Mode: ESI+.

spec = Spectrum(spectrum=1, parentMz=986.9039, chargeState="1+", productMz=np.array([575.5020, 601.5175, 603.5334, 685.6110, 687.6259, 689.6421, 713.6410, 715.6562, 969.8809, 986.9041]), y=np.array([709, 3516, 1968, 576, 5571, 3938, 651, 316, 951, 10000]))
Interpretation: triacylglycerol; TG 60:3; C63H116O6; [M+NH4]+. RT = 11.4 min.
Peak formulas, by exact mass: 575.5020 = C37H67O4+; 601.5175 = C39H69O4+; 603.5334 = C39H71O4+; 685.6110 = C45H81O4+; 687.6259 = C45H83O4+; 689.6421 = C45H85O4+; 713.6410 = C47H85O4+; 715.6562 = C47H87O4+; 969.8809 = C63H117O6+ loss of NH3; 986.9041 = C63H120NO6+ precursor

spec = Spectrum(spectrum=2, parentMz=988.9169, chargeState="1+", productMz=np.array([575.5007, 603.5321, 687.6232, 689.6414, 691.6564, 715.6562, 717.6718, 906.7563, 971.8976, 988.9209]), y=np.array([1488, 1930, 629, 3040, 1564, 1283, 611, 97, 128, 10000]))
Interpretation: Lipid: TG 60:2 (C63H118O6, [M+NH4]+). RT = 11.7 min.
Peak formulas, by exact mass: 575.5007 = C37H67O4+; 603.5321 = C39H71O4+; 689.6414 = C45H85O4+; 691.6564 = C45H87O4+; 715.6562 = C47H87O4+; 717.6718 = C47H89O4+; 971.8976 = C63H119O6+ loss of NH3; 988.9209 = C63H122NO6+ precursor

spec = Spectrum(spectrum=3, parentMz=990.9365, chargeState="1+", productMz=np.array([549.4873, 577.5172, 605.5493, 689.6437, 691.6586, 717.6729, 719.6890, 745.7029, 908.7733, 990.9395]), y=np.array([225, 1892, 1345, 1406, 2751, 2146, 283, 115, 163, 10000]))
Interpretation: triacylglycerol; TG 60:1; C63H120O6; [M+NH4]+. RT = 12.0 min.
Peak formulas, by exact mass: 549.4873 = C35H65O4+; 577.5172 = C37H69O4+; 605.5493 = C39H73O4+; 689.6437 = C45H85O4+; 691.6586 = C45H87O4+; 717.6729 = C47H89O4+; 719.6890 = C47H91O4+; 745.7029 = C49H93O4+; 990.9395 = C63H124NO6+ precursor

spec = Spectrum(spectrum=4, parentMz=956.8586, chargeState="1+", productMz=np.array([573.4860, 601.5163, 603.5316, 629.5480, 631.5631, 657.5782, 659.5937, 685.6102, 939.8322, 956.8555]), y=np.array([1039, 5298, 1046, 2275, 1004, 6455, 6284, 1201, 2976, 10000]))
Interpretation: The ion is best explained as C61H114NO6+. RT = 10.9 min.
Peak formulas, by exact mass: 573.4860 = C37H65O4+; 601.5163 = C39H69O4+; 603.5316 = C39H71O4+; 629.5480 = C41H73O4+; 631.5631 = C41H75O4+; 657.5782 = C43H77O4+; 659.5937 = C43H79O4+; 685.6102 = C45H81O4+; 956.8555 = C61H114NO6+ precursor

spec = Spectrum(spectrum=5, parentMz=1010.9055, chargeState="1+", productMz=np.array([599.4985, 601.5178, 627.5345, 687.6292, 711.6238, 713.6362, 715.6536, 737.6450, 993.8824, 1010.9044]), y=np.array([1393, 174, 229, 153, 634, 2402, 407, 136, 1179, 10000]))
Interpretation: Composition C65H120NO6+; not identified further. Class: Glycerolipids. Confidence 0.99. RT = 11.3 min.
Peak formulas, by exact mass: 601.5178 = C39H69O4+; 627.5345 = C41H71O4+; 687.6292 = C45H83O4+; 713.6362 = C46H83NO4+•; 715.6536 = C46H85NO4+•; 737.6450 = C49H85O4+; 993.8824 = C65H117O6+ loss of NH3; 1010.9044 = C65H120NO6+ precursor

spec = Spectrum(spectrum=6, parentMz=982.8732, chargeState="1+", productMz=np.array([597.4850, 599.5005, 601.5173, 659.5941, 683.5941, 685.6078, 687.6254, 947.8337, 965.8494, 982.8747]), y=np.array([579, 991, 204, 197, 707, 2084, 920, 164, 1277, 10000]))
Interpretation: [M+NH4]+ of TG 60:5, C63H112O6 (rule-based lipid annotation). RT = 11.0 min.
Peak formulas, by exact mass: 597.4850 = C39H65O4+; 599.5005 = C39H67O4+; 601.5173 = C39H69O4+; 659.5941 = C43H79O4+; 683.5941 = C45H79O4+; 687.6254 = C45H83O4+; 965.8494 = C63H113O6+ loss of NH3; 982.8747 = C63H116NO6+ precursor

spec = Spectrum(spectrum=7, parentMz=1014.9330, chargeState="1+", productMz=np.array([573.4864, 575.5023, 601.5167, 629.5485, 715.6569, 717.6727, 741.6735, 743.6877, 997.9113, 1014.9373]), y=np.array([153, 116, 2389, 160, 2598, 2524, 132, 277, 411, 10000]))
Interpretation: Lipid: TG 62:3 (C65H120O6, [M+NH4]+). RT = 11.8 min.
Peak formulas, by exact mass: 573.4864 = C37H65O4+; 575.5023 = C37H67O4+; 601.5167 = C39H69O4+; 629.5485 = C41H73O4+; 715.6569 = C47H87O4+; 717.6727 = C47H89O4+; 741.6735 = C49H89O4+; 743.6877 = C49H91O4+; 997.9113 = C65H121O6+ loss of NH3; 1014.9373 = C65H124NO6+ precursor

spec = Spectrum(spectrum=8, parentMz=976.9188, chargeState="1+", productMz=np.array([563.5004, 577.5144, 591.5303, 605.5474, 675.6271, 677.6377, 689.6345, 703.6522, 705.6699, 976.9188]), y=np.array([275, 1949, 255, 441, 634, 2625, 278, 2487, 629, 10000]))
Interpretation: Formula only (level 4): ion C62H122NO6+; adduct uncertain. RT = 11.8 min.
Peak formulas, by exact mass: 563.5004 = C36H67O4+; 605.5474 = C39H73O4+; 675.6271 = C44H83O4+; 689.6345 = C44H83NO4+•; 703.6522 = C45H85NO4+•; 976.9188 = C62H122NO6+ precursor

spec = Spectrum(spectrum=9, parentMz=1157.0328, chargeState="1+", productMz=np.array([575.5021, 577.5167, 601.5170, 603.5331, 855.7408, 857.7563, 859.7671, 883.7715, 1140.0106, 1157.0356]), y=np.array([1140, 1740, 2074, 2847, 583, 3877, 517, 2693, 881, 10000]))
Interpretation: Likely formula C73H134O8 ([M+NH4]+, ion C73H138NO8+). Confidence 0.97. RT = 11.4 min.
Possible structures for C73H134O8 [M+NH4]+ (probability): CCCCCC=CCC=CCCCCCCCC(=O)OC(COC(=O)CCCCCCCC=CCCCCCCCC)COC(=O)CCCCCC(CCCCCCCCCCC)OC(=O)CCCCCCCCCCCCCCC (in silico): 6%; CCCCCC=CCC=CCCCCCCCC(=O)OC(COC(=O)CCCCCCCC=CCCCCCCCC)COC(=O)CCCCCCCC(CCCCCCCCC)OC(=O)CCCCCCCCCCCCCCC (in silico): 5%; CCCCCC=CCC=CCCCCCCCC(=O)OC(COC(=O)CCCCCCCC=CCCCCCCCC)COC(=O)CCCC(CCCCCCCCCCCCC)OC(=O)CCCCCCCCCCCCCCC (in silico): 3%; not listed: 86%
Peak formulas, by exact mass: 855.7408 = C55H99O6+; 857.7563 = C55H101O6+; 859.7671 = C54H101NO6+•; 883.7715 = C57H103O6+; 1140.0106 = C73H135O8+ loss of NH3; 1157.0356 = C73H138NO8+ precursor

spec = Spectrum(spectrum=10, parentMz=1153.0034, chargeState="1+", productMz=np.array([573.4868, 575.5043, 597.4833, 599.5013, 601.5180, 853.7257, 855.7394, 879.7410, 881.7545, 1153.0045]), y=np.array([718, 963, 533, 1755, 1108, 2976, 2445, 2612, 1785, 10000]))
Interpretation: Likely formula C73H130O8 ([M+NH4]+, ion C73H134NO8+). Confidence 0.98. RT = 11.1 min.
Peak formulas, by exact mass: 853.7257 = C55H97O6+; 855.7394 = C55H99O6+; 879.7410 = C57H99O6+; 881.7545 = C57H101O6+; 1153.0045 = C73H134NO8+ precursor

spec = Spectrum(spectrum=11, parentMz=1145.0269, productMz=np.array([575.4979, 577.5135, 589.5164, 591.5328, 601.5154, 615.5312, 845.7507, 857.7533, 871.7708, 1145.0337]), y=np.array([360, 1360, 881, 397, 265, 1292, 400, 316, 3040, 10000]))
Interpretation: Not annotated. RT = 11.6 min

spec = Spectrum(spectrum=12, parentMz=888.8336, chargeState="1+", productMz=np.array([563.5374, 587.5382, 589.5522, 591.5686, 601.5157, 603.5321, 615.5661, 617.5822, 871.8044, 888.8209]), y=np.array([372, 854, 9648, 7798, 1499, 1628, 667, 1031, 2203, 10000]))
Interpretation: Composition C57H110NO5+; not identified further. Confidence 0.99. RT = 11.1 min.
Peak formulas, by exact mass: 587.5382 = C39H71O3+; 589.5522 = C39H73O3+; 591.5686 = C39H75O3+; 603.5321 = C39H71O4+

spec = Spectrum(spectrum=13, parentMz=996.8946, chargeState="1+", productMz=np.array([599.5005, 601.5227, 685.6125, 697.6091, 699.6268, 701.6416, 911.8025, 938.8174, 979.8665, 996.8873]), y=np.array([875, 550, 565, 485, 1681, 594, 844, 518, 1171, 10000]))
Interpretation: The ion is best explained as C64H118NO6+. RT = 11.2 min.
Peak formulas, by exact mass: 599.5005 = C39H67O4+; 601.5227 = C39H69O4+; 685.6125 = C45H81O4+; 697.6091 = C46H81O4+; 699.6268 = C46H83O4+; 701.6416 = C46H85O4+; 911.8025 = C59H107O6+ loss of C5H11N; 938.8174 = C60H108NO6+ loss of C4H10; 979.8665 = C64H115O6+ loss of NH3; 996.8873 = C64H118NO6+ precursor

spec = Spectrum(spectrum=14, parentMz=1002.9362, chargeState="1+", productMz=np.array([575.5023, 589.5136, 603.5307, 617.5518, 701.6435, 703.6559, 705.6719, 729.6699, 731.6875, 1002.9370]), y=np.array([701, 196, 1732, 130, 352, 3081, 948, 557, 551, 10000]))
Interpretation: [M+NH4]+ of TG 61:2, C64H120O6 (rule-based lipid annotation). RT = 11.9 min.
Peak formulas, by exact mass: 575.5023 = C37H67O4+; 617.5518 = C40H73O4+; 701.6435 = C46H85O4+; 705.6719 = C46H89O4+; 729.6699 = C47H87NO4+•; 731.6875 = C48H91O4+; 1002.9370 = C64H124NO6+ precursor

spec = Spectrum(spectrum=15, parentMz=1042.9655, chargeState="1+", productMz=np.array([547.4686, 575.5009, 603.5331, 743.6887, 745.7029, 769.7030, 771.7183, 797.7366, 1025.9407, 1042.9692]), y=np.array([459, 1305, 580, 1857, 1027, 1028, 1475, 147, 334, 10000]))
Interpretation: Best ion formula, uncertain: C67H128NO6+. RT = 12.0 min.
Peak formulas, by exact mass: 575.5009 = C37H67O4+; 603.5331 = C39H71O4+; 743.6887 = C49H91O4+; 745.7029 = C49H93O4+; 769.7030 = C51H93O4+; 771.7183 = C51H95O4+; 797.7366 = C53H97O4+; 1042.9692 = C67H128NO6+ precursor

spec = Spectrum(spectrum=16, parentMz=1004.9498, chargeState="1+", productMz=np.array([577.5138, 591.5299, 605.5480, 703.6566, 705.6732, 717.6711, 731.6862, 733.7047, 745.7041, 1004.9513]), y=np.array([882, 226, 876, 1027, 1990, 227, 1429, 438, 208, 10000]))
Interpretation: triacylglycerol; TG 61:1; C64H122O6; [M+NH4]+. RT = 12.2 min.
Peak formulas, by exact mass: 605.5480 = C39H73O4+; 703.6566 = C46H87O4+; 705.6732 = C46H89O4+; 733.7047 = C48H93O4+; 745.7041 = C49H93O4+; 1004.9513 = C64H126NO6+ precursor

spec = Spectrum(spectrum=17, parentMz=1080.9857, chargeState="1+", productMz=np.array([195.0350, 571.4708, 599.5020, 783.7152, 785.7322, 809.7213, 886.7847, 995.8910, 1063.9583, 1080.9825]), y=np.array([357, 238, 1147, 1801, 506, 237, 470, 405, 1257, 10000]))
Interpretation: Composition C70H130NO6+; not identified further. Class: Glycerolipids. Confidence 0.92. RT = 12.0 min.
Peak formulas, by exact mass: 599.5020 = C39H67O4+; 783.7152 = C51H93NO4+•; 785.7322 = C51H95NO4+•; 809.7213 = C53H95NO4+•; 886.7847 = C56H104NO6+ loss of C14H26; 995.8910 = C64H117NO6+•; 1063.9583 = C70H127O6+ loss of NH3; 1080.9825 = C70H130NO6+ precursor

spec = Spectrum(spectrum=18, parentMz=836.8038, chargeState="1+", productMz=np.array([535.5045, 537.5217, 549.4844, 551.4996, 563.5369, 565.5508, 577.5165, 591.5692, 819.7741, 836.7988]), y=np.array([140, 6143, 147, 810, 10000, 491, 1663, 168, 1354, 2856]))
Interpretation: Best ion formula, uncertain: C53H106NO5+. RT = 11.0 min.
Peak formulas, by exact mass: 537.5217 = C35H69O3+; 563.5369 = C37H71O3+; 836.7988 = C53H106NO5+ precursor

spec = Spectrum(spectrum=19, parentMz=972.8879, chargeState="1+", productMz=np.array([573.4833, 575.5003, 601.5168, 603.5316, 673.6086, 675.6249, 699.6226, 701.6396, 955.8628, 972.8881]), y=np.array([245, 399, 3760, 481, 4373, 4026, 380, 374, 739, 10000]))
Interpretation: Level 3: TG 59:3 | C62H114O6 | [M+NH4]+. RT = 11.3 min.
Peak formulas, by exact mass: 575.5003 = C37H67O4+; 601.5168 = C39H69O4+; 603.5316 = C39H71O4+; 675.6249 = C44H83O4+; 972.8881 = C62H118NO6+ precursor

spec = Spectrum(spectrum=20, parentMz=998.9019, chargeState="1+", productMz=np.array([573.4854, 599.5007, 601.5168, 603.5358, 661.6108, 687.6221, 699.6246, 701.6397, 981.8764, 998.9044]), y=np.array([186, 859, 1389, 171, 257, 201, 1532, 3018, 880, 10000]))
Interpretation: Precursor ion composition C64H120NO6+; no structure assigned. RT = 11.3 min.
Peak formulas, by exact mass: 573.4854 = C37H65O4+; 599.5007 = C39H67O4+; 601.5168 = C39H69O4+; 603.5358 = C39H71O4+; 661.6108 = C43H81O4+; 998.9044 = C64H120NO6+ precursor

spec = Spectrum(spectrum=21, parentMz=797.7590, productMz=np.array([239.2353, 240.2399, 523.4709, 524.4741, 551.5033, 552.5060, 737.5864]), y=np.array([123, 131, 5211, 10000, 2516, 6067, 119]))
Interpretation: Unassigned. RT = 11.2 min

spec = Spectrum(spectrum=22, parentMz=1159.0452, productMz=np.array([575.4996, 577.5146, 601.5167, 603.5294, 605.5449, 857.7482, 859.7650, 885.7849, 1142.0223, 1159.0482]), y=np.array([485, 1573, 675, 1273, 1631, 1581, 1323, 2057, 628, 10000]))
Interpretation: Unassigned. RT = 11.7 min

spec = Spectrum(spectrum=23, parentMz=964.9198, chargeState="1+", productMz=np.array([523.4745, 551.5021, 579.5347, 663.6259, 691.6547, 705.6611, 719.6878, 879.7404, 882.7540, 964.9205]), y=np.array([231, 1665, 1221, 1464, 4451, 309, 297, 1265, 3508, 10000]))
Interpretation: triacylglycerol; TG 58:0; C61H118O6; [M+NH4]+. RT = 12.0 min.
Peak formulas, by exact mass: 551.5021 = C35H67O4+; 579.5347 = C37H71O4+; 663.6259 = C43H83O4+; 719.6878 = C47H91O4+; 964.9205 = C61H122NO6+ precursor

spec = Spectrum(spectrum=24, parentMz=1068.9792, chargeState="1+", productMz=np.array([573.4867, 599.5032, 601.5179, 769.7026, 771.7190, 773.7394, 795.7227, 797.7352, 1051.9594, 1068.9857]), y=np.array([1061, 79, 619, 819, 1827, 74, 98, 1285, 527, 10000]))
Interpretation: Likely formula C69H126O6 ([M+NH4]+, ion C69H130NO6+). Confidence 0.97. RT = 12.1 min.
Peak formulas, by exact mass: 599.5032 = C39H67O4+; 601.5179 = C39H69O4+; 769.7026 = C51H93O4+; 771.7190 = C51H95O4+; 773.7394 = C51H97O4+; 795.7227 = C53H95O4+; 797.7352 = C53H97O4+; 1051.9594 = C69H127O6+ loss of NH3; 1068.9857 = C69H130NO6+ precursor

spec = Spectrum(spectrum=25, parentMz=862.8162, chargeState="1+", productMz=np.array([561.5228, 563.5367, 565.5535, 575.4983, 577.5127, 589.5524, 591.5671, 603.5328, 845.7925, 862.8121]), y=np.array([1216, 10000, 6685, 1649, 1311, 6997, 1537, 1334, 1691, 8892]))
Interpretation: Tentative: TG O-52:2 (C55H104O5, [M+NH4]+). RT = 11.1 min.
Peak formulas, by exact mass: 561.5228 = C37H69O3+; 563.5367 = C37H71O3+; 565.5535 = C37H73O3+; 589.5524 = C39H73O3+

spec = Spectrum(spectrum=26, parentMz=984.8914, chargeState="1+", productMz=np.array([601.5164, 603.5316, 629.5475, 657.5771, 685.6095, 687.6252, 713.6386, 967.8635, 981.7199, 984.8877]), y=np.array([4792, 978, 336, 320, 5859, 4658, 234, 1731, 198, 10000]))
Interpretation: [M+NH4]+ of TG 60:4, C63H114O6 (rule-based lipid annotation). Only the total of carbons and double bonds is known. RT = 11.1 min.
Peak formulas, by exact mass: 601.5164 = C39H69O4+; 603.5316 = C39H71O4+; 629.5475 = C41H73O4+; 685.6095 = C45H81O4+; 687.6252 = C45H83O4+; 967.8635 = C63H115O6+ loss of NH3; 984.8877 = C63H118NO6+ precursor

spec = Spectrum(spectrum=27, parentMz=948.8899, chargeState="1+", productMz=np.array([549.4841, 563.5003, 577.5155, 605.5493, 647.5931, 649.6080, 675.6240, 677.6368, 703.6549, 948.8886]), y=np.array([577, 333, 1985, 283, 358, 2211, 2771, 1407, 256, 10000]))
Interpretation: Level 4: C60H118NO6+. RT = 11.5 min.
Peak formulas, by exact mass: 563.5003 = C36H67O4+; 605.5493 = C39H73O4+; 948.8886 = C60H118NO6+ precursor

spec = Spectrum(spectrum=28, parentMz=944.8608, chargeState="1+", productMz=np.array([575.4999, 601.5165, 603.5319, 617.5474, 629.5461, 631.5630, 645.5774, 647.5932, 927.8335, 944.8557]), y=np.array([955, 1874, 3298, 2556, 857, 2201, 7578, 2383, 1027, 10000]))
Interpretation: Lipid: TG 57:3 (C60H110O6, [M+NH4]+). RT = 11.0 min.
Peak formulas, by exact mass: 601.5165 = C39H69O4+; 603.5319 = C39H71O4+; 617.5474 = C40H73O4+; 631.5630 = C41H75O4+; 927.8335 = C60H111O6+ loss of NH3; 944.8557 = C60H114NO6+ precursor

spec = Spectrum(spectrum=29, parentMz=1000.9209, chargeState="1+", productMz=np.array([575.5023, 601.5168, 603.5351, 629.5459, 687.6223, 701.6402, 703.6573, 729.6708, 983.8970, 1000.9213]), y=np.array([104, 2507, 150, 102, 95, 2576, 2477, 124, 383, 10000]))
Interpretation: [M+NH4]+ of TG 61:3, C64H118O6 (rule-based lipid annotation). RT = 11.6 min.
Peak formulas, by exact mass: 575.5023 = C37H67O4+; 601.5168 = C39H69O4+; 603.5351 = C39H71O4+; 703.6573 = C46H87O4+; 983.8970 = C64H119O6+ loss of NH3; 1000.9213 = C64H122NO6+ precursor

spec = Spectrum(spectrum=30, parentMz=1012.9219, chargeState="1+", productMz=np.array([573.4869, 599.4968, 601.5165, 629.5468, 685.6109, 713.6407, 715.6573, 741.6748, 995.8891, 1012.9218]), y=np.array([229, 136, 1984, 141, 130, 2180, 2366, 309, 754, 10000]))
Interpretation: Composition C65H122NO6+; not identified further. Confidence 1.00. RT = 11.4 min.
Peak formulas, by exact mass: 573.4869 = C37H65O4+; 601.5165 = C39H69O4+; 685.6109 = C45H81O4+; 713.6407 = C47H85O4+; 715.6573 = C47H87O4+; 741.6748 = C49H89O4+; 1012.9218 = C65H122NO6+ precursor

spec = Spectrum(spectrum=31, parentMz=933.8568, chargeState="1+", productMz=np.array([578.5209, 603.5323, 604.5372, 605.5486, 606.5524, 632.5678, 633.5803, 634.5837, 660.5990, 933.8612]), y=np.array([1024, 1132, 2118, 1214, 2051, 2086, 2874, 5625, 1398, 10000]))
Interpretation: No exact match. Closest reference: TG 54:2 ([M+NH4]+ 904.8328), shifted by +29.0265 (+CH3N). That gives C58H109NO6 ([M+NH4]+). The link is tentative. RT = 11.0 min

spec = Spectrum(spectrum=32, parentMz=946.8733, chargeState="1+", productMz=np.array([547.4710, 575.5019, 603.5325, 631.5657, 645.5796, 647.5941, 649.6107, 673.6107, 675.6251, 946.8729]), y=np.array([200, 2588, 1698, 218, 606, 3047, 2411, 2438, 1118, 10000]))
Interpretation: [M+NH4]+ of TG 57:2, C60H112O6 (rule-based lipid annotation). RT = 11.3 min.
Peak formulas, by exact mass: 547.4710 = C35H63O4+; 575.5019 = C37H67O4+; 603.5325 = C39H71O4+; 631.5657 = C41H75O4+; 645.5796 = C42H77O4+; 647.5941 = C42H79O4+; 649.6107 = C42H81O4+; 673.6107 = C44H81O4+; 675.6251 = C44H83O4+; 946.8729 = C60H116NO6+ precursor

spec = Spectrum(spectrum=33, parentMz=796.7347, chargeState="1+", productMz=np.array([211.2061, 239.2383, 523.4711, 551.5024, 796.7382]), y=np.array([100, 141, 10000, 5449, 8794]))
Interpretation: Likely formula C49H94O6 ([M+NH4]+, ion C49H98NO6+). Confidence 0.97. RT = 11.5 min.
Peak formulas, by exact mass: 523.4711 = C33H63O4+; 551.5024 = C35H67O4+; 796.7382 = C49H98NO6+ precursor

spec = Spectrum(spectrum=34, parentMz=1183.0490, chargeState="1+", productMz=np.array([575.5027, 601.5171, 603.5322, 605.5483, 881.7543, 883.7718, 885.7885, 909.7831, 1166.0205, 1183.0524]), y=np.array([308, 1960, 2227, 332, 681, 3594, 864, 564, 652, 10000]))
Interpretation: Likely formula C75H136O8 ([M+NH4]+, ion C75H140NO8+). Confidence 0.94. RT = 11.5 min.
Peak formulas, by exact mass: 881.7543 = C56H99NO6+•; 883.7718 = C57H103O6+; 885.7885 = C57H105O6+; 909.7831 = C58H103NO6+•; 1183.0524 = C75H140NO8+ precursor

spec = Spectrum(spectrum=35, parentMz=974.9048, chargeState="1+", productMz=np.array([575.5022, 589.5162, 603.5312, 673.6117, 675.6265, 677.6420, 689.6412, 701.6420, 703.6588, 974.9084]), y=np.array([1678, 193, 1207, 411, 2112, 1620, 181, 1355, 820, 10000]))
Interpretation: [M+NH4]+ of TG 59:2, C62H116O6 (rule-based lipid annotation). RT = 11.6 min.
Peak formulas, by exact mass: 575.5022 = C37H67O4+; 589.5162 = C38H69O4+; 673.6117 = C44H81O4+; 675.6265 = C44H83O4+; 677.6420 = C44H85O4+; 689.6412 = C45H85O4+; 701.6420 = C46H85O4+; 703.6588 = C46H87O4+; 974.9084 = C62H120NO6+ precursor

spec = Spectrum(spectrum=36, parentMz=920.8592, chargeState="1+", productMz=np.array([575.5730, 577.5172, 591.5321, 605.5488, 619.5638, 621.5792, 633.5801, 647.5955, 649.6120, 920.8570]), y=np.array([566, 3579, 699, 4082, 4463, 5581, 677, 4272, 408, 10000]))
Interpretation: Level 3: TG 55:1 | C58H110O6 | [M+NH4]+. RT = 11.2 min.
Peak formulas, by exact mass: 575.5730 = C39H75O2+; 577.5172 = C37H69O4+; 591.5321 = C38H71O4+; 605.5488 = C39H73O4+; 619.5638 = C40H75O4+; 621.5792 = C40H77O4+; 633.5801 = C41H77O4+; 647.5955 = C42H79O4+; 649.6120 = C42H81O4+; 920.8570 = C58H114NO6+ precursor

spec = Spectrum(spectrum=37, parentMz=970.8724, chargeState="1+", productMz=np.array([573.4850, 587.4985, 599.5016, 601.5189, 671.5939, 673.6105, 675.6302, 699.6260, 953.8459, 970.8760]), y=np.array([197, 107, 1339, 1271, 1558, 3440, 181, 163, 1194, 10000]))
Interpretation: Composition C62H116NO6+; not identified further. Confidence 0.99. RT = 11.1 min.
Peak formulas, by exact mass: 573.4850 = C37H65O4+; 599.5016 = C39H67O4+; 601.5189 = C39H69O4+; 671.5939 = C44H79O4+; 673.6105 = C44H81O4+; 675.6302 = C44H83O4+; 699.6260 = C46H83O4+; 970.8760 = C62H116NO6+ precursor

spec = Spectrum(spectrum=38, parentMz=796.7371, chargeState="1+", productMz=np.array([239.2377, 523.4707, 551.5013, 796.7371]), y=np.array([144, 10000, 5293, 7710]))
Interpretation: Likely formula C49H94O6 ([M+NH4]+, ion C49H98NO6+). Class: Glycerolipids. Confidence 0.97. RT = 11.1 min.
Peak formulas, by exact mass: 523.4707 = C33H63O4+; 551.5013 = C35H67O4+; 796.7371 = C49H98NO6+ precursor

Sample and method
Source: Mus musculus
Genotype: db/m control
Health: control
Material: Sciatic Nerve
Method: positive ion mode
Project: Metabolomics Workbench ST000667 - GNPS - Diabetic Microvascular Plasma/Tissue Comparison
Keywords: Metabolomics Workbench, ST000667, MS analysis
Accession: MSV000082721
